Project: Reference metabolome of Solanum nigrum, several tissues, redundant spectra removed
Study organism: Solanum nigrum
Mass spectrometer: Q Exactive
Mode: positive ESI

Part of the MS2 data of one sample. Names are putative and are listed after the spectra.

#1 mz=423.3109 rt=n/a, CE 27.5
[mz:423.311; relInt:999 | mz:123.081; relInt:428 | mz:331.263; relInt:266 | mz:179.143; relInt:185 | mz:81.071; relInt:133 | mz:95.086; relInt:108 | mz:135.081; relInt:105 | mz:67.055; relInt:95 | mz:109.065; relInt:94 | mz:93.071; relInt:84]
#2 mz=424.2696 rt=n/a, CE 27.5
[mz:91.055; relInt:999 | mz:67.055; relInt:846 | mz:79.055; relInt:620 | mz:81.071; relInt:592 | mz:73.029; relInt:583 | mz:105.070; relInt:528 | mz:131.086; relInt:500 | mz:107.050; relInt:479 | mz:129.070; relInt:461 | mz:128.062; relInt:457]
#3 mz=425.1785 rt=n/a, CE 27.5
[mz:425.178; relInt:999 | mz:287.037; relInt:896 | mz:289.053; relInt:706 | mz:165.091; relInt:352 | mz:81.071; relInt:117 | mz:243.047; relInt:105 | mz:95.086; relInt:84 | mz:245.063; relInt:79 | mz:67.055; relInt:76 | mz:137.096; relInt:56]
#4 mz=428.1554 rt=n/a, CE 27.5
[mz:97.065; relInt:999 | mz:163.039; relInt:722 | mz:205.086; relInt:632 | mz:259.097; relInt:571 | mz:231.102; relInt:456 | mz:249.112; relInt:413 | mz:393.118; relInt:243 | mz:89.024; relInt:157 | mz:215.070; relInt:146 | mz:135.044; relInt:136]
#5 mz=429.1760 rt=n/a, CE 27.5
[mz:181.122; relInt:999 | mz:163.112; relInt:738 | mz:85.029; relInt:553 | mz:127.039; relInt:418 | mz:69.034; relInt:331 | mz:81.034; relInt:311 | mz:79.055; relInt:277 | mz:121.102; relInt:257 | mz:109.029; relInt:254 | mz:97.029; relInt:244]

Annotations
1 (423.3109): C25H43O5+; most likely C25H42O5 as [M+H]+. No structure assigned.
Peaks: 67.055 C5H7+; 81.071 C6H9+; 93.071 C7H9+; 95.086 C7H11+; 109.065 C7H9O+; 123.081 C8H11O+; 135.081 C9H11O+; 179.143 C12H19O+; 331.263 C22H35O2+ (C3H8O3 lost); 423.311 precursor
Ranked candidates for C25H42O5 [M+H]+: CCCCCc1oc(C=CCCCCCCCCC(=O)OCC(O)CO)c(C)c1C (in silico), p=0.16; none of these, p=0.84
2 (424.2696): C23H38NO6+; most likely C23H34O6 as [M+NH4]+. No structure assigned.
Peaks: 67.055 C5H7+; 73.029 C3H5O2+; 79.055 C6H7+; 81.071 C6H9+; 91.055 C7H7+; 105.070 C8H9+; 107.050 C7H7O+; 128.062 C10H8+•; 129.070 C10H9+; 131.086 C10H11+
3 (425.1785): C19H30NaO9+; most likely C19H30O9 as [M+Na]+. No structure assigned.
Peaks: 67.055 C5H7+; 81.071 C6H9+; 95.086 C7H11+; 137.096 C9H13O+; 165.091 C10H13O2+; 245.063 C8H14NaO7+; 287.037 C9H12NaO9+; 289.053 C9H14NaO9+; 425.178 precursor
Ranked candidates for C19H30O9 [M+Na]+: C=CC(C)(CCC=C(C)C)OC1OC(COC(=O)CC(=O)O)C(O)C(O)C1O, p=0.49; CC(C)=CCCC(C)=CCOC1OC(COC(=O)CC(=O)O)C(O)C(O)C1O, p=0.18; none of these, p=0.33
4 (428.1554): Best ion formula, uncertain: C19H26NO10+.
Peaks: 89.024 C3H5O3+; 97.065 C6H9O+; 135.044 C8H7O2+; 163.039 C9H7O3+; 205.086 C12H13O3+; 215.070 C13H11O3+; 231.102 C14H15O3+; 249.112 C14H17O4+; 259.097 C15H15O4+; 393.118 C19H21O9+ (H2O + NH3 lost)
5 (429.1760): C20H29O10+; most likely C20H28O10 as [M+H]+. No structure assigned.
Peaks: 69.034 C4H5O+; 79.055 C6H7+; 81.034 C5H5O+; 85.029 C4H5O2+; 97.029 C5H5O2+; 109.029 C6H5O2+; 121.102 C9H13+; 127.039 C6H7O3+; 163.112 C11H15O+; 181.122 C11H17O2+
